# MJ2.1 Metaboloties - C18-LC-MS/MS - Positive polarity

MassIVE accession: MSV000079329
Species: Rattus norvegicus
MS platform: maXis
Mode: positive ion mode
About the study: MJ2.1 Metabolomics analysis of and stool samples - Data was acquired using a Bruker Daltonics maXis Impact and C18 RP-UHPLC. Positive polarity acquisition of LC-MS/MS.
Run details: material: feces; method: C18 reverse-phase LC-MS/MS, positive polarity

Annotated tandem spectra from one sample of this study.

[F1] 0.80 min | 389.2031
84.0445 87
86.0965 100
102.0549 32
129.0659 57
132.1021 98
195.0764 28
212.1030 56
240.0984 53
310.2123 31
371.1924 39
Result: Likely formula C16H28N4O7 ([M+H]+, ion C16H29N4O7+).
Assigned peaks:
371.1924 = C16H27N4O6+ (loss of H2O)
240.0984 = C10H14N3O4+
212.1030 = C9H14N3O3+
195.0764 = C9H11N2O3+
132.1021 = C6H14NO2+
129.0659 = C5H9N2O2+
102.0549 = C4H8NO2+
86.0965 = C5H12N+
84.0445 = C4H6NO+
Chance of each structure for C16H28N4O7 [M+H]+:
Gln-Glu-Leu, CC(C)CC(NC(=O)C(CCC(=O)O)NC(=O)C(N)CCC(N)=O)C(=O)O 0.34
Gln-Glu-Ile, CCC(C)C(NC(=O)C(CCC(=O)O)NC(=O)C(N)CCC(N)=O)C(=O)O 0.09
Glu-Gln-Leu, CC(C)CC(NC(=O)C(CCC(N)=O)NC(=O)C(N)CCC(=O)O)C(=O)O 0.08
not listed 0.49

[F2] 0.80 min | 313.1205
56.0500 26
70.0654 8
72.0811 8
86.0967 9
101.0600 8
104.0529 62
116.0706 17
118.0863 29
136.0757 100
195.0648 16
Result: Likely formula C14H20N2O4S ([M+H]+, ion C14H21N2O4S+). Likely class: Carboxylic acids and derivatives.
Assigned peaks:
195.0648 = C10H11O4+
136.0757 = C8H10NO+
118.0863 = C5H12NO2+
116.0706 = C5H10NO2+
104.0529 = C4H10NS+
101.0600 = C5H9O2+
86.0967 = C5H12N+
72.0811 = C4H10N+
70.0654 = C4H8N+
56.0500 = C3H6N+
Chance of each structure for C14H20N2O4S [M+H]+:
Tyr-Met, CSCCC(NC(=O)C(N)Cc1ccc(O)cc1)C(=O)O 0.09
Methionyl-tyrosine, CSCCC(N)C(=O)NC(Cc1ccc(O)cc1)C(=O)O 0.09
not listed 0.82

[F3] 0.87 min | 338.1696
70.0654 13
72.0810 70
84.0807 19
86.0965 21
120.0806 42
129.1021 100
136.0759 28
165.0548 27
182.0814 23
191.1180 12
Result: Likely formula C16H23N3O5 ([M+H]+, ion C16H24N3O5+).
Assigned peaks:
191.1180 = C11H15N2O+
182.0814 = C9H12NO3+
165.0548 = C9H9O3+
136.0759 = C8H10NO+
129.1021 = C6H13N2O+
120.0806 = C8H10N+
86.0965 = C5H12N+
84.0807 = C5H10N+
72.0810 = C4H10N+
70.0654 = C4H8N+
Chance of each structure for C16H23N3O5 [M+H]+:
Gly-Val-Tyr, CC(C)C(NC(=O)CN)C(=O)NC(Cc1ccc(O)cc1)C(=O)O 0.19
Val-Gly-Tyr, CC(C)C(N)C(=O)NCC(=O)NC(Cc1ccc(O)cc1)C(=O)O 0.04
not listed 0.77

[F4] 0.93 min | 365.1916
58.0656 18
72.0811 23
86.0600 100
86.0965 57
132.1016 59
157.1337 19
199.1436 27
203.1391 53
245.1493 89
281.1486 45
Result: Likely formula C15H28N2O8 ([M+H]+, ion C15H29N2O8+). Likely class: Carboxylic acids and derivatives.
Assigned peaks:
281.1486 = C14H21N2O4+ (loss of CH8O4)
245.1493 = C11H21N2O4+
203.1391 = C9H19N2O3+
199.1436 = C10H19N2O2+
157.1337 = C8H17N2O+
132.1016 = C6H14NO2+
86.0965 = C5H12N+
86.0600 = C4H8NO+
72.0811 = C4H10N+
58.0656 = C3H8N+

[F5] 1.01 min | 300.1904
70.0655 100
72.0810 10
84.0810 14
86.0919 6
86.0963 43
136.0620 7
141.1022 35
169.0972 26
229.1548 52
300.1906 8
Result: Likely formula C14H25N3O4 ([M+H]+, ion C14H26N3O4+).
Assigned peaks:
300.1906 = C14H26N3O4+ precursor
229.1548 = C11H21N2O3+ (loss of C3H5NO)
169.0972 = C8H13N2O2+
141.1022 = C7H13N2O+
86.0963 = C5H12N+
84.0810 = C5H10N+
72.0810 = C4H10N+
70.0655 = C4H8N+
Chance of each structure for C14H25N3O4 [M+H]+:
Ala-Pro-Ile, CCC(C)C(NC(=O)C1CCCN1C(=O)C(C)N)C(=O)O 0.48
Ala-Pro-Leu, CC(C)CC(NC(=O)C1CCCN1C(=O)C(C)N)C(=O)O 0.12
not listed 0.40

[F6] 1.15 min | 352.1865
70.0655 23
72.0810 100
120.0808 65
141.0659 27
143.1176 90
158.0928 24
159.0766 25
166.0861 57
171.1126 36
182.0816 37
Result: Likely formula C17H25N3O5 ([M+H]+, ion C17H26N3O5+).
Assigned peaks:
182.0816 = C9H12NO3+
171.1126 = C8H15N2O2+
166.0861 = C9H12NO2+
159.0766 = C6H11N2O3+
158.0928 = C6H12N3O2+
143.1176 = C7H15N2O+
141.0659 = C6H9N2O2+
120.0808 = C8H10N+
72.0810 = C4H10N+
70.0655 = C4H8N+
Chance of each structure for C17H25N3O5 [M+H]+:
Ala-Val-Tyr, CC(N)C(=O)NC(C(=O)NC(Cc1ccc(O)cc1)C(=O)O)C(C)C 0.51
Val-Ala-Tyr, CC(NC(=O)C(N)C(C)C)C(=O)NC(Cc1ccc(O)cc1)C(=O)O 0.10
Gly-Leu-Tyr, CC(C)CC(NC(=O)CN)C(=O)NC(Cc1ccc(O)cc1)C(=O)O 0.08
not listed 0.31

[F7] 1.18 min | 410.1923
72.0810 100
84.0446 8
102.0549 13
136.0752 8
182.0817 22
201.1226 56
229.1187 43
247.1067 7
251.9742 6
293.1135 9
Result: Likely formula C19H27N3O7 ([M+H]+, ion C19H28N3O7+).
Assigned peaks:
293.1135 = C14H17N2O5+
247.1067 = C13H15N2O3+
229.1187 = C10H17N2O4+
201.1226 = C9H17N2O3+
182.0817 = C9H12NO3+
136.0752 = C8H10NO+
102.0549 = C4H8NO2+
84.0446 = C4H6NO+
72.0810 = C4H10N+
Chance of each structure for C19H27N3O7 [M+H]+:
Val-Glu-Tyr, CC(C)C(N)C(=O)NC(CCC(=O)O)C(=O)NC(Cc1ccc(O)cc1)C(=O)O 0.44
Glu-Val-Tyr, CC(C)C(NC(=O)C(N)CCC(=O)O)C(=O)NC(Cc1ccc(O)cc1)C(=O)O 0.05
not listed 0.51

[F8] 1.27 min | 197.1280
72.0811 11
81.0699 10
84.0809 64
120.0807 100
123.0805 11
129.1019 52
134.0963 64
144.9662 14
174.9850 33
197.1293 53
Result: Ion formula C10H17N2O2+; adduct and structure open.
Assigned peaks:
197.1293 = C10H17N2O2+ precursor
134.0963 = C9H12N+ (loss of CH5NO2)
129.1019 = C6H13N2O+ (loss of C4H4O)
123.0805 = C8H11O+ (loss of C2H6N2O)
120.0807 = C8H10N+ (loss of C2H7NO2)
84.0809 = C5H10N+
81.0699 = C6H9+
72.0811 = C4H10N+

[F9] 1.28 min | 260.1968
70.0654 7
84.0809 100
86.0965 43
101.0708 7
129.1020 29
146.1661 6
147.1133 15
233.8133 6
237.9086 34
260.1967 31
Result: Likely formula C12H25N3O3 ([M+H]+, ion C12H26N3O3+).
Assigned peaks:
260.1967 = C12H26N3O3+ precursor
147.1133 = C6H15N2O2+
146.1661 = C7H20N3+
129.1020 = C6H13N2O+
101.0708 = C4H9N2O+
86.0965 = C5H12N+
84.0809 = C5H10N+
70.0654 = C4H8N+

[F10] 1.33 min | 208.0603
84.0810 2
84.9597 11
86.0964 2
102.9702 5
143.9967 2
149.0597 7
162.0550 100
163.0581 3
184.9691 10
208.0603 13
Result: Likely formula C10H9NO4 ([M+H]+, ion C10H10NO4+).
Assigned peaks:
208.0603 = C10H10NO4+ precursor
162.0550 = C9H8NO2+ (loss of CH2O2)
149.0597 = C9H9O2+ (loss of CHNO2)

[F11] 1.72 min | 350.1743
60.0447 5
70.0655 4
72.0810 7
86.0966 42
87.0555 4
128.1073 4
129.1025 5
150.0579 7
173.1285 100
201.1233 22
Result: Likely formula C14H27N3O5S ([M+H]+, ion C14H28N3O5S+).
Assigned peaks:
201.1233 = C9H17N2O3+
173.1285 = C8H17N2O2+
150.0579 = C5H12NO2S+
129.1025 = C6H13N2O+
128.1073 = C7H14NO+
86.0966 = C5H12N+
72.0810 = C4H10N+
70.0655 = C4H8N+
60.0447 = C2H6NO+
Chance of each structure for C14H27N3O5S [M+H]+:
Ser-Ile-Met, CCC(C)C(NC(=O)C(N)CO)C(=O)NC(CCSC)C(=O)O 0.11
Ser-Leu-Met, CSCCC(NC(=O)C(CC(C)C)NC(=O)C(N)CO)C(=O)O 0.06
not listed 0.83

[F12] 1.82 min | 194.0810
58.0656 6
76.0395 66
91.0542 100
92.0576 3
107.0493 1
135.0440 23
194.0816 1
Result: C10H11NO3, seen as [M+H]+; assigned to Phenylacetylglycine, O=C(O)CNC(=O)Cc1ccccc1.
Assigned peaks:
194.0816 = C10H12NO3+ precursor
135.0440 = C8H7O2+ (loss of C2H5NO)
91.0542 = C7H7+ benzyl/tropylium
76.0395 = C2H6NO2+
58.0656 = C3H8N+
Chance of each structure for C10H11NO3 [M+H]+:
Phenylacetylglycine, O=C(O)CNC(=O)Cc1ccccc1 0.93
not listed 0.07

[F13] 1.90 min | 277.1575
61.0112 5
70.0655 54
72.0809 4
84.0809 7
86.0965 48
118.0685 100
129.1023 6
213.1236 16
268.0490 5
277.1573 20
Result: Likely formula C12H24N2O3S ([M+H]+, ion C12H25N2O3S+).
Assigned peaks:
277.1573 = C12H25N2O3S+ precursor
213.1236 = C10H17N2O3+ (loss of C2H8S)
129.1023 = C6H13N2O+
118.0685 = C5H12NS+
86.0965 = C5H12N+
84.0809 = C5H10N+
72.0809 = C4H10N+
70.0655 = C4H8N+
61.0112 = C2H5S+

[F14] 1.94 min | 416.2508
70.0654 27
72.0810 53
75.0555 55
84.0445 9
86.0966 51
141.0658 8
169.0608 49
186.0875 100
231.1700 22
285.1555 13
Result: Likely formula C18H33N5O6 ([M+H]+, ion C18H34N5O6+).
Assigned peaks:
285.1555 = C12H21N4O4+
231.1700 = C11H23N2O3+
186.0875 = C7H12N3O3+
169.0608 = C7H9N2O3+
141.0658 = C6H9N2O2+
86.0966 = C5H12N+
84.0445 = C4H6NO+
75.0555 = C2H7N2O+
72.0810 = C4H10N+
70.0654 = C4H8N+

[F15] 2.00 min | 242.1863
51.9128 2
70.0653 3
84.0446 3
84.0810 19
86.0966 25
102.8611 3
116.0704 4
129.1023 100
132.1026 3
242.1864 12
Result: Ion formula C12H24N3O2+; adduct and structure open. Likely class: Carboxylic acids and derivatives.
Assigned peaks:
242.1864 = C12H24N3O2+ precursor
129.1023 = C6H13N2O+
116.0704 = C5H10NO2+
86.0966 = C5H12N+
84.0810 = C5H10N+
Chance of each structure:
isoleucyl-lysine, CCC(C)C(N)C(=O)NC(CCCCN)C(=O)O as [M+H-H2O]+ 0.09
3-(4-aminobutyl)-6-(2-methylpropyl)piperazine-2,5-dione, CC(C)CC1NC(=O)C(CCCCN)NC1=O as [M+H]+ 0.08
not listed 0.83

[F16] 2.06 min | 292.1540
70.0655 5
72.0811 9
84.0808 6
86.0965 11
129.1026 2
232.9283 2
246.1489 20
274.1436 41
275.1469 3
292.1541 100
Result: Tentative composition C16H22NO4+.
Assigned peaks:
292.1541 = C16H22NO4+ precursor
274.1436 = C16H20NO3+ (loss of H2O)
246.1489 = C15H20NO2+ (loss of CH2O2)
86.0965 = C5H12N+
84.0808 = C5H10N+
72.0811 = C4H10N+
70.0655 = C4H8N+

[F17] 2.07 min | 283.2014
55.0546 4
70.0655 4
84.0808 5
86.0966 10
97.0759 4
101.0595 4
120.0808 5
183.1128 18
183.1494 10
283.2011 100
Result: Tentative composition C15H27N2O3+.
Assigned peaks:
283.2011 = C15H27N2O3+ precursor
183.1494 = C10H19N2O+
183.1128 = C9H15N2O2+
120.0808 = C8H10N+
101.0595 = C5H9O2+
97.0759 = C5H9N2+
86.0966 = C5H12N+
84.0808 = C5H10N+
70.0655 = C4H8N+
55.0546 = C4H7+

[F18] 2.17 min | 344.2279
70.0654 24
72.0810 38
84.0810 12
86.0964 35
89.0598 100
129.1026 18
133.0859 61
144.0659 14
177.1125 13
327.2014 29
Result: Ion formula C14H34NO8+; adduct and structure open.
Assigned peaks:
327.2014 = C14H31O8+ (loss of NH3)
177.1125 = C8H17O4+
133.0859 = C6H13O3+
89.0598 = C4H9O2+

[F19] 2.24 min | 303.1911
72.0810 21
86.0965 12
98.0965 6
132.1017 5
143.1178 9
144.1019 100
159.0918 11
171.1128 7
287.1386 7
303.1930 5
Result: Likely formula C14H26N2O5 ([M+H]+, ion C14H27N2O5+).
Assigned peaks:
303.1930 = C14H27N2O5+ precursor
171.1128 = C8H15N2O2+
159.0918 = C10H11N2+
144.1019 = C7H14NO2+
143.1178 = C7H15N2O+
132.1017 = C6H14NO2+
98.0965 = C6H12N+
86.0965 = C5H12N+
72.0810 = C4H10N+

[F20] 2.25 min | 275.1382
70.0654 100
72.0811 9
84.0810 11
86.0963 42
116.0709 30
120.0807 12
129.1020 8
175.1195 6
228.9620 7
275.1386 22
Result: Ion formula C15H19N2O3+; adduct and structure open.
Assigned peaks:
275.1386 = C15H19N2O3+ precursor
129.1020 = C6H13N2O+
120.0807 = C8H10N+
116.0709 = C5H10NO2+
86.0963 = C5H12N+
84.0810 = C5H10N+
72.0811 = C4H10N+
70.0654 = C4H8N+

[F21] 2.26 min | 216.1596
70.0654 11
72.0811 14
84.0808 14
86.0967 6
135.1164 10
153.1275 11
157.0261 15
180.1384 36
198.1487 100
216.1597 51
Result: Likely formula C11H21NO3 ([M+H]+, ion C11H22NO3+).
Assigned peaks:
216.1597 = C11H22NO3+ precursor
198.1487 = C11H20NO2+ (loss of H2O)
180.1384 = C11H18NO+ (loss of 2 H2O)
153.1275 = C10H17O+ (loss of CH5NO2)
135.1164 = C10H15+ (loss of CH7NO3)
86.0967 = C5H12N+
84.0808 = C5H10N+
72.0811 = C4H10N+
70.0654 = C4H8N+

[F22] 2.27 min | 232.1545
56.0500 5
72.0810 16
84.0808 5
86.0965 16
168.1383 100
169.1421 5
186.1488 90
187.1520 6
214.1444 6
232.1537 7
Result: Ion formula C11H22NO4+; adduct and structure open.
Assigned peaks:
232.1537 = C11H22NO4+ precursor
214.1444 = C11H20NO3+ (loss of H2O)
186.1488 = C10H20NO2+ (loss of CH2O2)
168.1383 = C10H18NO+ (loss of CH2O2 + H2O)
86.0965 = C5H12N+
84.0808 = C5H10N+
72.0810 = C4H10N+
56.0500 = C3H6N+

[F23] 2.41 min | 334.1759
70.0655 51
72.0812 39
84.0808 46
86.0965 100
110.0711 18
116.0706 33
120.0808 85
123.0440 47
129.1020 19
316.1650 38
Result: Ion formula C17H24N3O4+; adduct and structure open. Another ion of the same compound would help confirm this.
Assigned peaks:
316.1650 = C17H22N3O3+ (loss of H2O)
129.1020 = C6H13N2O+
123.0440 = C7H7O2+
120.0808 = C8H10N+
116.0706 = C5H10NO2+
110.0711 = C5H8N3+
86.0965 = C5H12N+
84.0808 = C5H10N+
72.0812 = C4H10N+
70.0655 = C4H8N+

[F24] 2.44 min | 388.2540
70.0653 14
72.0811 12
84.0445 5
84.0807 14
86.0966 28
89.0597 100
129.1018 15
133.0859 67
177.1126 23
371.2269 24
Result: Ion formula C16H38NO9+; adduct and structure open. Likely class: Organooxygen compounds.
Assigned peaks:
371.2269 = C16H35O9+ (loss of NH3)
177.1126 = C8H17O4+
133.0859 = C6H13O3+
89.0597 = C4H9O2+

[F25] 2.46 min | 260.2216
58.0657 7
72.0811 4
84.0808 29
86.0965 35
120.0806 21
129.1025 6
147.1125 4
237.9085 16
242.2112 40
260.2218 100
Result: Ion formula C14H30NO3+; adduct and structure open.
Assigned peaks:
260.2218 = C14H30NO3+ precursor
242.2112 = C14H28NO2+ (loss of H2O)
120.0806 = C8H10N+
86.0965 = C5H12N+
84.0808 = C5H10N+
72.0811 = C4H10N+
58.0657 = C3H8N+

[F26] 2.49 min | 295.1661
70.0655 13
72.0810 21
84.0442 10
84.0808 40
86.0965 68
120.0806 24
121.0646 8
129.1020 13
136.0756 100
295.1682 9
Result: [M+H]+ of C15H22N2O4: H-Tyr-Ile-OH, CCC(C)C(NC(=O)C(N)Cc1ccc(O)cc1)C(=O)O, or an isomer much like it. Likely class: Carboxylic acids and derivatives.
Assigned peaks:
295.1682 = C15H23N2O4+ precursor
136.0756 = C8H10NO+
129.1020 = C6H13N2O+
121.0646 = C8H9O+
120.0806 = C8H10N+
86.0965 = C5H12N+
84.0808 = C5H10N+
84.0442 = C4H6NO+
72.0810 = C4H10N+
70.0655 = C4H8N+
Chance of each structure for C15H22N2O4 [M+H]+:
H-Tyr-Ile-OH, CCC(C)C(NC(=O)C(N)Cc1ccc(O)cc1)C(=O)O 0.08
H-Tyr-Leu-OH, CC(C)CC(NC(=O)C(N)Cc1ccc(O)cc1)C(=O)O 0.08
not listed 0.84

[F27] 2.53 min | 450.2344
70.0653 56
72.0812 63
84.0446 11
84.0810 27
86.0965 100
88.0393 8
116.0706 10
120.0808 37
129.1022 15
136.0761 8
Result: Likely formula C21H31N5O6 ([M+H]+, ion C21H32N5O6+).
Assigned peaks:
136.0761 = C8H10NO+
129.1022 = C6H13N2O+
120.0808 = C8H10N+
116.0706 = C5H10NO2+
88.0393 = C3H6NO2+
86.0965 = C5H12N+
84.0810 = C5H10N+
84.0446 = C4H6NO+
72.0812 = C4H10N+
70.0653 = C4H8N+

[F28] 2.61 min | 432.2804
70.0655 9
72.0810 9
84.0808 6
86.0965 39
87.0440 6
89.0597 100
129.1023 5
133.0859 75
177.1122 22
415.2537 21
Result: Ion formula C18H42NO10+; adduct and structure open. Likely class: Organooxygen compounds.
Assigned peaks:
415.2537 = C18H39O10+ (loss of NH3)
177.1122 = C8H17O4+
133.0859 = C6H13O3+
89.0597 = C4H9O2+
87.0440 = C4H7O2+

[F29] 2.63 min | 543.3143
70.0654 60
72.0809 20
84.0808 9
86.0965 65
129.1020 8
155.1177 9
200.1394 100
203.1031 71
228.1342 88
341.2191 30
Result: Likely formula C24H42N6O8 ([M+H]+, ion C24H43N6O8+). Likely class: Polypeptides.
Assigned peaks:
341.2191 = C16H29N4O4+
228.1342 = C10H18N3O3+
200.1394 = C9H18N3O2+
155.1177 = C8H15N2O+
129.1020 = C6H13N2O+
86.0965 = C5H12N+
84.0808 = C5H10N+
72.0809 = C4H10N+
70.0654 = C4H8N+

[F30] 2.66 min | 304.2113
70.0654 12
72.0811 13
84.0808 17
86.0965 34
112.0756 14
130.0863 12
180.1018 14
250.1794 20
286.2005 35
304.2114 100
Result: Likely formula C15H29NO5 ([M+H]+, ion C15H30NO5+).
Assigned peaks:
304.2114 = C15H30NO5+ precursor
286.2005 = C15H28NO4+ (loss of H2O)
250.1794 = C15H24NO2+ (loss of 3 H2O)
130.0863 = C6H12NO2+
112.0756 = C6H10NO+
86.0965 = C5H12N+
84.0808 = C5H10N+
72.0811 = C4H10N+
70.0654 = C4H8N+

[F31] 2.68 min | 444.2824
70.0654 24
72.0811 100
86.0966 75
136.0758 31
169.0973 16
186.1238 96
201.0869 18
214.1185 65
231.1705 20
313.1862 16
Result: Likely formula C20H37N5O6 ([M+H]+, ion C20H38N5O6+).
Assigned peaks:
313.1862 = C14H25N4O4+
231.1705 = C11H23N2O3+
214.1185 = C9H16N3O3+
201.0869 = C8H13N2O4+
186.1238 = C8H16N3O2+
169.0973 = C8H13N2O2+
136.0758 = C8H10NO+
86.0966 = C5H12N+
72.0811 = C4H10N+
70.0654 = C4H8N+

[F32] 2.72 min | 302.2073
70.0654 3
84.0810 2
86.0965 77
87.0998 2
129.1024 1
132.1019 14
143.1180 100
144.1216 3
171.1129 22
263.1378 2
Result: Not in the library, but it fragments like ValylIsoleucine (CCC(C)C(NC(=O)C(N)C(C)C)C(=O)O) offset by +71.0371 = +C3H5NO. Formula C14H27N3O4, [M+H]+. The scaffold is a hypothesis.
Assigned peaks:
143.1180 = C7H15N2O+
132.1019 = C6H14NO2+
129.1024 = C6H13N2O+
86.0965 = C5H12N+
84.0810 = C5H10N+
70.0654 = C4H8N+

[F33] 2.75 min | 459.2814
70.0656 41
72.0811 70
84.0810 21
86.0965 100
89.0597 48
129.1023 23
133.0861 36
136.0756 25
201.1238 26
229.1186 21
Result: Likely formula C21H38N4O7 ([M+H]+, ion C21H39N4O7+).
Assigned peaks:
229.1186 = C10H17N2O4+
201.1238 = C9H17N2O3+
136.0756 = C8H10NO+
133.0861 = C6H13O3+
129.1023 = C6H13N2O+
89.0597 = C4H9O2+
86.0965 = C5H12N+
84.0810 = C5H10N+
72.0811 = C4H10N+
70.0656 = C4H8N+

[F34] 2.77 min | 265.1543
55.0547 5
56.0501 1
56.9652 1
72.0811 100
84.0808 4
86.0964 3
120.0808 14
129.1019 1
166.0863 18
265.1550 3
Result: Ion formula C14H21N2O3+; adduct and structure open.
Assigned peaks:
265.1550 = C14H21N2O3+ precursor
166.0863 = C9H12NO2+ (loss of C5H9NO)
120.0808 = C8H10N+
84.0808 = C5H10N+
72.0811 = C4H10N+
55.0547 = C4H7+

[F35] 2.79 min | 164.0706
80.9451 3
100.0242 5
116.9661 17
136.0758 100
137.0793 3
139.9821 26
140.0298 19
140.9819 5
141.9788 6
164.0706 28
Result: Ion formula C9H10NO2+; adduct and structure open. Another ion of the same compound would help confirm this.
Assigned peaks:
164.0706 = C9H10NO2+ precursor
136.0758 = C8H10NO+ (loss of CO)

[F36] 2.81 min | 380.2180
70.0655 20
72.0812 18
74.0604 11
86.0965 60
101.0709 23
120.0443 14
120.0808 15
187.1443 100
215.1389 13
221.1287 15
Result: Likely formula C19H29N3O5 ([M+H]+, ion C19H30N3O5+). Likely class: Polypeptides.
Assigned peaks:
221.1287 = C12H17N2O2+
215.1389 = C10H19N2O3+
187.1443 = C9H19N2O2+
120.0808 = C8H10N+
120.0443 = C7H6NO+
101.0709 = C4H9N2O+
86.0965 = C5H12N+
74.0604 = C3H8NO+
72.0812 = C4H10N+
70.0655 = C4H8N+
Chance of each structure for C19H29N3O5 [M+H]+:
Thr-Ile-Phe, CCC(C)C(NC(=O)C(N)C(C)O)C(=O)NC(Cc1ccccc1)C(=O)O 0.44
Thr-Leu-Phe, CC(C)CC(NC(=O)C(N)C(C)O)C(=O)NC(Cc1ccccc1)C(=O)O 0.07
not listed 0.49

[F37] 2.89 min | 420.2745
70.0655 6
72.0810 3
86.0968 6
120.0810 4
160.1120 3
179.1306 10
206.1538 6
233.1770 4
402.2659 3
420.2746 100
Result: Tentative composition C24H38NO5+.
Assigned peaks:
420.2746 = C24H38NO5+ precursor
402.2659 = C24H36NO4+ (loss of H2O)
233.1770 = C15H23NO+•
206.1538 = C13H20NO+
179.1306 = C11H17NO+•
160.1120 = C11H14N+
120.0810 = C8H10N+
86.0968 = C5H12N+
72.0810 = C4H10N+
70.0655 = C4H8N+
Chance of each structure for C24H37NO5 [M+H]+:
Aspochalasin E, CC1=CC2C=C(C)C(C)C3C(CC(C)C)NC(=O)C23C(=O)CC(O)C(O)C(O)CC1 0.21
not listed 0.79

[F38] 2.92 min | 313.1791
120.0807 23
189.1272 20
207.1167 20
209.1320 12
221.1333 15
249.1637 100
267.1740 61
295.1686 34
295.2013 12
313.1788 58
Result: Precursor ion composition C20H25O3+; no structure assigned.
Assigned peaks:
313.1788 = C20H25O3+ precursor
295.1686 = C20H23O2+ (loss of H2O)
267.1740 = C19H23O+ (loss of CH2O2)
249.1637 = C19H21+ (loss of CH2O2 + H2O)
221.1333 = C17H17+ (loss of C3H8O3)
209.1320 = C16H17+
207.1167 = C16H15+
189.1272 = C13H17O+
